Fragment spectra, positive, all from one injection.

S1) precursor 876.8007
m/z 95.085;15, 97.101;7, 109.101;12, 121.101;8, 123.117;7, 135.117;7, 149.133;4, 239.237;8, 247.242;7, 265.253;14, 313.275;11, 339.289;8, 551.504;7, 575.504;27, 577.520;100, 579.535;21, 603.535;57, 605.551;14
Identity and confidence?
Lipid: TG 52:2 (C55H102O6, [M+NH4]+). Sum composition; the individual chains are not resolved. Retention time: 71.5 min.
Peak formulas, by exact mass: 95.085 C7H11+; 97.101 C7H13+; 109.101 C8H13+; 121.101 C9H13+; 123.117 C9H15+; 135.117 C10H15+; 239.237 C16H31O+; 247.242 C18H31+; 265.253 C18H33O+; 313.275 C19H37O3+; 339.289 C21H39O3+; 551.504 C35H67O4+; 575.504 C37H67O4+; 577.520 C37H69O4+; 579.535 C37H71O4+; 603.535 C39H71O4+; 605.551 C39H73O4+

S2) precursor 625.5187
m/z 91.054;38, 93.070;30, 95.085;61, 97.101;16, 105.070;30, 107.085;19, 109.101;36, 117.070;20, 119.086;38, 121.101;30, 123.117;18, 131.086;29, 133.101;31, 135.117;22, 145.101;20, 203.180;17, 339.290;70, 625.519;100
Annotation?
Likely formula C41H70O5 ([M+H-H2O]+, ion C41H69O4+). Likely class: Glycerolipids. Retention time: 71.4 min.
Peak formulas, by exact mass: 91.054 C7H7+; 93.070 C7H9+; 95.085 C7H11+; 97.101 C7H13+; 105.070 C8H9+; 107.085 C8H11+; 109.101 C8H13+; 117.070 C9H9+; 119.086 C9H11+; 121.101 C9H13+; 123.117 C9H15+; 131.086 C10H11+; 133.101 C10H13+; 135.117 C10H15+; 145.101 C11H13+; 203.180 C15H23+; 339.290 C21H39O3+; 625.519 C41H69O4+ (precursor)

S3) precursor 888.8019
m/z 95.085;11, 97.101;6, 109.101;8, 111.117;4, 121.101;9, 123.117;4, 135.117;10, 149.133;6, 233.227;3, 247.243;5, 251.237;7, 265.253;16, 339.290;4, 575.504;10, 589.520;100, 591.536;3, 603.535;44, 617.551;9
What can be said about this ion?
[M+NH4]+ of TG 53:3, C56H102O6 (rule-based lipid annotation). Only the total of carbons and double bonds is known. Retention time: 70.8 min.
Peak formulas, by exact mass: 95.085 C7H11+; 97.101 C7H13+; 109.101 C8H13+; 121.101 C9H13+; 135.117 C10H15+; 149.133 C11H17+; 247.243 C18H31+; 251.237 C17H31O+; 265.253 C18H33O+; 339.290 C21H39O3+; 575.504 C37H67O4+; 589.520 C38H69O4+; 603.535 C39H71O4+; 617.551 C40H73O4+

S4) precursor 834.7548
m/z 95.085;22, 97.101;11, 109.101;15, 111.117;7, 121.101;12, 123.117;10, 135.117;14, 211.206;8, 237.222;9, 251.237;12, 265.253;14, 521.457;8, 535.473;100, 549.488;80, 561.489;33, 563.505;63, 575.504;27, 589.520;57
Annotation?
[M+NH4]+ of TG 49:2, C52H96O6 (rule-based lipid annotation). Retention time: 70.0 min.
Peak formulas, by exact mass: 95.085 C7H11+; 97.101 C7H13+; 109.101 C8H13+; 111.117 C8H15+; 121.101 C9H13+; 123.117 C9H15+; 135.117 C10H15+; 211.206 C14H27O+; 237.222 C16H29O+; 251.237 C17H31O+; 265.253 C18H33O+; 521.457 C33H61O4+; 535.473 C34H63O4+; 549.488 C35H65O4+; 561.489 C36H65O4+; 563.505 C36H67O4+; 575.504 C37H67O4+; 589.520 C38H69O4+

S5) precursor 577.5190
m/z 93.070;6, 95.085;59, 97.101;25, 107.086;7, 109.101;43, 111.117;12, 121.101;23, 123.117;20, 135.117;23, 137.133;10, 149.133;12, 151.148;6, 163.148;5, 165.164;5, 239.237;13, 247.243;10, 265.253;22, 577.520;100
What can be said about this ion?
The ion is C37H69O4+. Likely class: Glycerolipids. Retention time: 70.4 min.
Peak formulas, by exact mass: 93.070 C7H9+; 95.085 C7H11+; 97.101 C7H13+; 107.086 C8H11+; 109.101 C8H13+; 111.117 C8H15+; 121.101 C9H13+; 123.117 C9H15+; 135.117 C10H15+; 137.133 C10H17+; 149.133 C11H17+; 151.148 C11H19+; 163.148 C12H19+; 165.164 C12H21+; 239.237 C16H31O+; 247.243 C18H31+; 265.253 C18H33O+; 577.520 C37H69O4+ (precursor)

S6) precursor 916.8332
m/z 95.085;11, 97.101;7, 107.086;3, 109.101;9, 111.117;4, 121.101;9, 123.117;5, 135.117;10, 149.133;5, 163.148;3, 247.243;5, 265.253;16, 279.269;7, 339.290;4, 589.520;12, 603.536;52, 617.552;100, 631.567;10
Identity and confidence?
Lipid: TG 55:3 (C58H106O6, [M+NH4]+). Retention time: 71.6 min.
Peak formulas, by exact mass: 95.085 C7H11+; 97.101 C7H13+; 109.101 C8H13+; 111.117 C8H15+; 121.101 C9H13+; 123.117 C9H15+; 135.117 C10H15+; 149.133 C11H17+; 247.243 C18H31+; 265.253 C18H33O+; 279.269 C19H35O+; 339.290 C21H39O3+; 589.520 C38H69O4+; 603.536 C39H71O4+; 617.552 C40H73O4+; 631.567 C41H75O4+

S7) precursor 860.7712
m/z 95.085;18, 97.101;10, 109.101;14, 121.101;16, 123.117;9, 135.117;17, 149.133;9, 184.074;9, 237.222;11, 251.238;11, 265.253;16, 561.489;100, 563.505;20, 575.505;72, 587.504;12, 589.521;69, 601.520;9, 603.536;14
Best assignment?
[M+NH4]+ of TG 51:3, C54H98O6 (rule-based lipid annotation). Retention time: 70.1 min.
Peak formulas, by exact mass: 95.085 C7H11+; 97.101 C7H13+; 109.101 C8H13+; 121.101 C9H13+; 123.117 C9H15+; 135.117 C10H15+; 149.133 C11H17+; 237.222 C16H29O+; 251.238 C17H31O+; 265.253 C18H33O+; 561.489 C36H65O4+; 563.505 C36H67O4+; 575.505 C37H67O4+; 587.504 C38H67O4+; 589.521 C38H69O4+; 601.520 C39H69O4+; 603.536 C39H71O4+

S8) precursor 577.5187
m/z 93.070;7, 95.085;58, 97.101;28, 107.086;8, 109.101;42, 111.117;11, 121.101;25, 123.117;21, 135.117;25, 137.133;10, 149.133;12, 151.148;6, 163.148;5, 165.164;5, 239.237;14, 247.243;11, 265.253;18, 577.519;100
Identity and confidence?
The ion is C37H69O4+. Retention time: 71.4 min.
Peak formulas, by exact mass: 93.070 C7H9+; 95.085 C7H11+; 97.101 C7H13+; 107.086 C8H11+; 109.101 C8H13+; 111.117 C8H15+; 121.101 C9H13+; 123.117 C9H15+; 135.117 C10H15+; 137.133 C10H17+; 149.133 C11H17+; 151.148 C11H19+; 163.148 C12H19+; 165.164 C12H21+; 239.237 C16H31O+; 247.243 C18H31+; 265.253 C18H33O+; 577.519 C37H69O4+ (precursor)

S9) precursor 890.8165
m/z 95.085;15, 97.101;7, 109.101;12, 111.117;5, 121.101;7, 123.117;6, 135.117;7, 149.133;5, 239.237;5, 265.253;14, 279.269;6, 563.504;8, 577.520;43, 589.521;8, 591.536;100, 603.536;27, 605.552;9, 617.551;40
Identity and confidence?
Level 3: TG 53:2 | C56H104O6 | [M+NH4]+. Retention time: 71.5 min.
Peak formulas, by exact mass: 95.085 C7H11+; 97.101 C7H13+; 109.101 C8H13+; 111.117 C8H15+; 121.101 C9H13+; 123.117 C9H15+; 135.117 C10H15+; 149.133 C11H17+; 239.237 C16H31O+; 265.253 C18H33O+; 279.269 C19H35O+; 563.504 C36H67O4+; 577.520 C37H69O4+; 589.521 C38H69O4+; 591.536 C38H71O4+; 603.536 C39H71O4+; 605.552 C39H73O4+; 617.551 C40H73O4+

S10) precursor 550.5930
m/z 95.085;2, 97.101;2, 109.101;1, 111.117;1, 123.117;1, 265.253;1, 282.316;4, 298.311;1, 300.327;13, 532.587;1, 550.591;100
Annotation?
The ion is C37H76NO+. Retention time: 69.2 min.
Peak formulas, by exact mass: 95.085 C7H11+; 97.101 C7H13+; 109.101 C8H13+; 111.117 C8H15+; 123.117 C9H15+; 282.316 C19H40N+; 298.311 C19H40NO+; 300.327 C19H42NO+; 550.591 C37H76NO+ (precursor)

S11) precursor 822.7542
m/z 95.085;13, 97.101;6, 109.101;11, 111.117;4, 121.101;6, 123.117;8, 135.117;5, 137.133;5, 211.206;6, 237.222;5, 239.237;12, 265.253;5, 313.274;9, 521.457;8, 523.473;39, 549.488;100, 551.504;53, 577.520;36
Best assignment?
Lipid: TG 48:1 (C51H96O6, [M+NH4]+). Retention time: 70.7 min.
Peak formulas, by exact mass: 95.085 C7H11+; 97.101 C7H13+; 109.101 C8H13+; 111.117 C8H15+; 121.101 C9H13+; 123.117 C9H15+; 135.117 C10H15+; 137.133 C10H17+; 211.206 C14H27O+; 237.222 C16H29O+; 239.237 C16H31O+; 265.253 C18H33O+; 313.274 C19H37O3+; 521.457 C33H61O4+; 523.473 C33H63O4+; 549.488 C35H65O4+; 551.504 C35H67O4+; 577.520 C37H69O4+

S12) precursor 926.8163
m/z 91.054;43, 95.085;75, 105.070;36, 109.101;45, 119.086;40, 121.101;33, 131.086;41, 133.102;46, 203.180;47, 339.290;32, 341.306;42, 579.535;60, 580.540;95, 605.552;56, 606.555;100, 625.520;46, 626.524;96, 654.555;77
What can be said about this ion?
[M+NH4]+ of TG 56:5, C59H104O6 (rule-based lipid annotation). Retention time: 71.2 min.
Peak formulas, by exact mass: 91.054 C7H7+; 95.085 C7H11+; 105.070 C8H9+; 109.101 C8H13+; 119.086 C9H11+; 121.101 C9H13+; 131.086 C10H11+; 133.102 C10H13+; 203.180 C15H23+; 339.290 C21H39O3+; 341.306 C21H41O3+; 579.535 C37H71O4+; 605.552 C39H73O4+; 625.520 C41H69O4+

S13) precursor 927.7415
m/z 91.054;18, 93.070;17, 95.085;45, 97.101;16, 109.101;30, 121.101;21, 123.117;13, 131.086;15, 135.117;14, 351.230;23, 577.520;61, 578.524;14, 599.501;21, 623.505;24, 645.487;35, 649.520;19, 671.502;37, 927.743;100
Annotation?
Tentative composition C59H100NaO6+. Retention time: 70.1 min.
Peak formulas, by exact mass: 91.054 C7H7+; 93.070 C7H9+; 95.085 C7H11+; 97.101 C7H13+; 109.101 C8H13+; 121.101 C9H13+; 123.117 C9H15+; 131.086 C10H11+; 135.117 C10H15+; 351.230 C22H32NaO2+; 577.520 C37H69O4+; 599.501 C37H68NaO4+; 623.505 C41H67O4+; 671.502 C43H68NaO4+; 927.743 C59H100NaO6+ (precursor)

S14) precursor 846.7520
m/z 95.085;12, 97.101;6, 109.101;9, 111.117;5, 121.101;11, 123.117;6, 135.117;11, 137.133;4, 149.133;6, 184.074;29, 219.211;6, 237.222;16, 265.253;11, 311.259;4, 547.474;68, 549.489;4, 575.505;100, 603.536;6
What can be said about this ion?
[M+NH4]+ of TG 50:3, C53H96O6 (rule-based lipid annotation). Retention time: 69.6 min.
Peak formulas, by exact mass: 95.085 C7H11+; 97.101 C7H13+; 109.101 C8H13+; 111.117 C8H15+; 121.101 C9H13+; 123.117 C9H15+; 135.117 C10H15+; 137.133 C10H17+; 149.133 C11H17+; 219.211 C16H27+; 237.222 C16H29O+; 265.253 C18H33O+; 547.474 C35H63O4+; 575.505 C37H67O4+; 603.536 C39H71O4+

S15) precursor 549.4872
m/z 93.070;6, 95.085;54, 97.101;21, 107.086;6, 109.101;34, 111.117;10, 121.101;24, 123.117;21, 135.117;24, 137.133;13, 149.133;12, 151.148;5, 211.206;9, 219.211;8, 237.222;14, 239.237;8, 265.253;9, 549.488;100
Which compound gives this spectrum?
The ion is C35H65O4+. Retention time: 71.7 min.
Peak formulas, by exact mass: 93.070 C7H9+; 95.085 C7H11+; 97.101 C7H13+; 107.086 C8H11+; 109.101 C8H13+; 111.117 C8H15+; 121.101 C9H13+; 123.117 C9H15+; 135.117 C10H15+; 137.133 C10H17+; 149.133 C11H17+; 151.148 C11H19+; 211.206 C14H27O+; 219.211 C16H27+; 237.222 C16H29O+; 239.237 C16H31O+; 265.253 C18H33O+; 549.488 C35H65O4+ (precursor)

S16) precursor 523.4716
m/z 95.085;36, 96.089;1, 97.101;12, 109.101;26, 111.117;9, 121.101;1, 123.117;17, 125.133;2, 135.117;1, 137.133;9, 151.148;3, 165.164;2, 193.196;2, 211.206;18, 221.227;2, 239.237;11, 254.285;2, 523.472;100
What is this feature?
The ion is C33H63O4+. Likely class: Glycerolipids. Retention time: 69.6 min.
Peak formulas, by exact mass: 95.085 C7H11+; 97.101 C7H13+; 109.101 C8H13+; 111.117 C8H15+; 123.117 C9H15+; 125.133 C9H17+; 137.133 C10H17+; 151.148 C11H19+; 165.164 C12H21+; 193.196 C14H25+; 211.206 C14H27O+; 221.227 C16H29+; 239.237 C16H31O+; 523.472 C33H63O4+ (precursor)

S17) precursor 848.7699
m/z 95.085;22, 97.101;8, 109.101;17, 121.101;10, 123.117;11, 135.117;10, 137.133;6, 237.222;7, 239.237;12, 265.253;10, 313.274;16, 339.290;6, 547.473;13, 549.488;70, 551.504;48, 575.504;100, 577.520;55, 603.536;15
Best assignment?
[M+NH4]+ of TG 50:2, C53H98O6 (rule-based lipid annotation). Only the total of carbons and double bonds is known. Retention time: 70.8 min.
Peak formulas, by exact mass: 95.085 C7H11+; 97.101 C7H13+; 109.101 C8H13+; 121.101 C9H13+; 123.117 C9H15+; 135.117 C10H15+; 137.133 C10H17+; 237.222 C16H29O+; 239.237 C16H31O+; 265.253 C18H33O+; 313.274 C19H37O3+; 339.290 C21H39O3+; 547.473 C35H63O4+; 549.488 C35H65O4+; 551.504 C35H67O4+; 575.504 C37H67O4+; 577.520 C37H69O4+; 603.536 C39H71O4+

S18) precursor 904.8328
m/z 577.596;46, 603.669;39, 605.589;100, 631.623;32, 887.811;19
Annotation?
The ion is C57H110NO6+. Retention time: 71.8 min.
Peak formulas, by exact mass: 605.589 C40H77O3+; 887.811 C57H107O6+ loss of NH3

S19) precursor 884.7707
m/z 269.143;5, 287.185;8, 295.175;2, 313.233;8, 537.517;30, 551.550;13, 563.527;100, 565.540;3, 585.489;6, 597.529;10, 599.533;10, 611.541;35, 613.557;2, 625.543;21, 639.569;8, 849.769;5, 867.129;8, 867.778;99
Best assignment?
The ion is C56H102NO6+. Retention time: 70.1 min.
Peak formulas, by exact mass: 287.185 C15H27O5+; 585.489 C38H65O4+; 611.541 C41H71O3+; 625.543 C38H73O6+; 639.569 C43H75O3+

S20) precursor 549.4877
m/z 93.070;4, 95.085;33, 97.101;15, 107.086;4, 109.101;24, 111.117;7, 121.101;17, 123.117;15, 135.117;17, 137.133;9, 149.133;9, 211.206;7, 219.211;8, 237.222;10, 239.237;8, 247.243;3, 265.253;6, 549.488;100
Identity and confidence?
The ion is C35H65O4+. Retention time: 70.6 min.
Peak formulas, by exact mass: 93.070 C7H9+; 95.085 C7H11+; 97.101 C7H13+; 107.086 C8H11+; 109.101 C8H13+; 111.117 C8H15+; 121.101 C9H13+; 123.117 C9H15+; 135.117 C10H15+; 137.133 C10H17+; 149.133 C11H17+; 211.206 C14H27O+; 219.211 C16H27+; 237.222 C16H29O+; 239.237 C16H31O+; 247.243 C18H31+; 265.253 C18H33O+; 549.488 C35H65O4+ (precursor)

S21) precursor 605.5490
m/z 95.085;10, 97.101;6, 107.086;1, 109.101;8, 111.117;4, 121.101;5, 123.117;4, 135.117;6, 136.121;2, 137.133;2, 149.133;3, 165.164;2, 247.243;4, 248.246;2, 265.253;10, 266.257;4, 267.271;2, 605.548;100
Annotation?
The ion is C39H73O4+. Likely class: Glycerolipids. Retention time: 71.3 min.
Peak formulas, by exact mass: 95.085 C7H11+; 97.101 C7H13+; 107.086 C8H11+; 109.101 C8H13+; 111.117 C8H15+; 121.101 C9H13+; 123.117 C9H15+; 135.117 C10H15+; 137.133 C10H17+; 149.133 C11H17+; 165.164 C12H21+; 247.243 C18H31+; 265.253 C18H33O+; 605.548 C39H73O4+ (precursor)

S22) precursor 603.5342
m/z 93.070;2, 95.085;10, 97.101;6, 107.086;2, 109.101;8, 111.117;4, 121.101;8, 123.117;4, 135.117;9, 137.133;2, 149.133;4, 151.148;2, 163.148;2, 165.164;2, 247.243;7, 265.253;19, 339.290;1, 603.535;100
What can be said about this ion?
Likely formula C39H72O5 ([M+H-H2O]+, ion C39H71O4+). Retention time: 71.9 min.
Peak formulas, by exact mass: 93.070 C7H9+; 95.085 C7H11+; 97.101 C7H13+; 107.086 C8H11+; 109.101 C8H13+; 111.117 C8H15+; 121.101 C9H13+; 123.117 C9H15+; 135.117 C10H15+; 137.133 C10H17+; 149.133 C11H17+; 151.148 C11H19+; 163.148 C12H19+; 165.164 C12H21+; 247.243 C18H31+; 265.253 C18H33O+; 339.290 C21H39O3+; 603.535 C39H71O4+ (precursor)

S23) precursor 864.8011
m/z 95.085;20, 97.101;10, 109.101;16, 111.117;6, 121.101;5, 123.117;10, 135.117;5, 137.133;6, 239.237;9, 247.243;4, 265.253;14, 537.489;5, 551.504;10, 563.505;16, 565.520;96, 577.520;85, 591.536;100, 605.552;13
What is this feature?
Lipid: TG 51:1 (C54H102O6, [M+NH4]+). Only the total of carbons and double bonds is known. Retention time: 71.4 min.
Peak formulas, by exact mass: 95.085 C7H11+; 97.101 C7H13+; 109.101 C8H13+; 111.117 C8H15+; 121.101 C9H13+; 123.117 C9H15+; 135.117 C10H15+; 137.133 C10H17+; 239.237 C16H31O+; 247.243 C18H31+; 265.253 C18H33O+; 537.489 C34H65O4+; 551.504 C35H67O4+; 563.505 C36H67O4+; 565.520 C36H69O4+; 577.520 C37H69O4+; 591.536 C38H71O4+; 605.552 C39H73O4+

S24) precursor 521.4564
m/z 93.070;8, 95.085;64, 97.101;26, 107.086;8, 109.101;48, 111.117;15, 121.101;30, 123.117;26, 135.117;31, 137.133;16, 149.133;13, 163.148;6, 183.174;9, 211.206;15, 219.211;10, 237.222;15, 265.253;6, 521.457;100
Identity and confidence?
The ion is C33H61O4+. Retention time: 69.6 min.
Peak formulas, by exact mass: 93.070 C7H9+; 95.085 C7H11+; 97.101 C7H13+; 107.086 C8H11+; 109.101 C8H13+; 111.117 C8H15+; 121.101 C9H13+; 123.117 C9H15+; 135.117 C10H15+; 137.133 C10H17+; 149.133 C11H17+; 163.148 C12H19+; 183.174 C12H23O+; 211.206 C14H27O+; 219.211 C16H27+; 237.222 C16H29O+; 265.253 C18H33O+; 521.457 C33H61O4+ (precursor)

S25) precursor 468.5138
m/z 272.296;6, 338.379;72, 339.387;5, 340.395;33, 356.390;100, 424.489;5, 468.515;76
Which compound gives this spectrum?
Likely formula C31H66NO ([M]+, ion C31H66NO+). Retention time: 70.1 min.
Peak formulas, by exact mass: 272.296 C17H38NO+; 338.379 C23H48N+; 340.395 C23H50N+; 356.390 C23H50NO+; 424.489 C29H62N+ loss of C2H4O; 468.515 C31H66NO+ (precursor)

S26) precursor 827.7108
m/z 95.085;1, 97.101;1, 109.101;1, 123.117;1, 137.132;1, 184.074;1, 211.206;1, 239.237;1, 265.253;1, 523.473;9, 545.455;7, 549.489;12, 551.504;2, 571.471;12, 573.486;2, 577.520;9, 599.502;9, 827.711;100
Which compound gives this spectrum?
Likely formula C51H96O6 ([M+Na]+, ion C51H96NaO6+). Likely class: Glycerolipids. Retention time: 70.4 min.
Peak formulas, by exact mass: 95.085 C7H11+; 97.101 C7H13+; 109.101 C8H13+; 123.117 C9H15+; 137.132 C10H17+; 211.206 C14H27O+; 239.237 C16H31O+; 265.253 C18H33O+; 523.473 C33H63O4+; 549.489 C35H65O4+; 571.471 C35H64NaO4+; 577.520 C37H69O4+; 599.502 C37H68NaO4+; 827.711 C51H96NaO6+ (precursor)

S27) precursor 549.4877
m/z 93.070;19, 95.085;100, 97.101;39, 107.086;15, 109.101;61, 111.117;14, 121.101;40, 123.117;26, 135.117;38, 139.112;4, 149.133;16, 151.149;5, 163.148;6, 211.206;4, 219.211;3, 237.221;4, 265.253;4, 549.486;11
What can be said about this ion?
The ion is C35H65O4+. Likely class: Glycerolipids. Retention time: 69.6 min.
Peak formulas, by exact mass: 93.070 C7H9+; 95.085 C7H11+; 97.101 C7H13+; 107.086 C8H11+; 109.101 C8H13+; 111.117 C8H15+; 121.101 C9H13+; 123.117 C9H15+; 135.117 C10H15+; 149.133 C11H17+; 151.149 C11H19+; 163.148 C12H19+; 211.206 C14H27O+; 265.253 C18H33O+; 549.486 C35H65O4+ (precursor)

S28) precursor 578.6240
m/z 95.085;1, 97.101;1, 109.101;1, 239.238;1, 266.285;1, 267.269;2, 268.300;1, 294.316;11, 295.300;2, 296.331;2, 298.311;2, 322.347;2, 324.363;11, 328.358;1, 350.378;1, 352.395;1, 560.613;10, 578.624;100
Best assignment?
Likely formula C39H79NO ([M+H]+, ion C39H80NO+). Retention time: 69.2 min.
Peak formulas, by exact mass: 95.085 C7H11+; 97.101 C7H13+; 109.101 C8H13+; 239.238 C16H31O+; 266.285 C18H36N+; 267.269 C18H35O+; 268.300 C18H38N+; 294.316 C20H40N+; 295.300 C20H39O+; 296.331 C20H42N+; 298.311 C19H40NO+; 322.347 C22H44N+; 324.363 C22H46N+; 328.358 C21H46NO+; 350.378 C24H48N+; 352.395 C24H50N+; 560.613 C39H78N+ loss of H2O; 578.624 C39H80NO+ (precursor)

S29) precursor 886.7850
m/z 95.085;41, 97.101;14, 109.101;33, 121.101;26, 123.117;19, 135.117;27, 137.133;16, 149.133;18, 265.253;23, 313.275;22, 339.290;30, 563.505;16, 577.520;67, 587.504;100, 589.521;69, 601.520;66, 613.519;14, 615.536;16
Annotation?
[M+NH4]+ of TG 53:4, C56H100O6 (rule-based lipid annotation). Retention time: 70.3 min.
Peak formulas, by exact mass: 95.085 C7H11+; 97.101 C7H13+; 109.101 C8H13+; 121.101 C9H13+; 123.117 C9H15+; 135.117 C10H15+; 137.133 C10H17+; 149.133 C11H17+; 265.253 C18H33O+; 313.275 C19H37O3+; 339.290 C21H39O3+; 563.505 C36H67O4+; 577.520 C37H69O4+; 587.504 C38H67O4+; 589.521 C38H69O4+; 601.520 C39H69O4+; 613.519 C40H69O4+; 615.536 C40H71O4+

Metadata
Species: Homo sapiens
Instrument: LTQ Orbitrap Velos
Treatment: MERS-CoV delta16 mutant infection
Method: lipidomics, positive mode
Time: 0 hours
Material: Calu-3 2B4 cells
Data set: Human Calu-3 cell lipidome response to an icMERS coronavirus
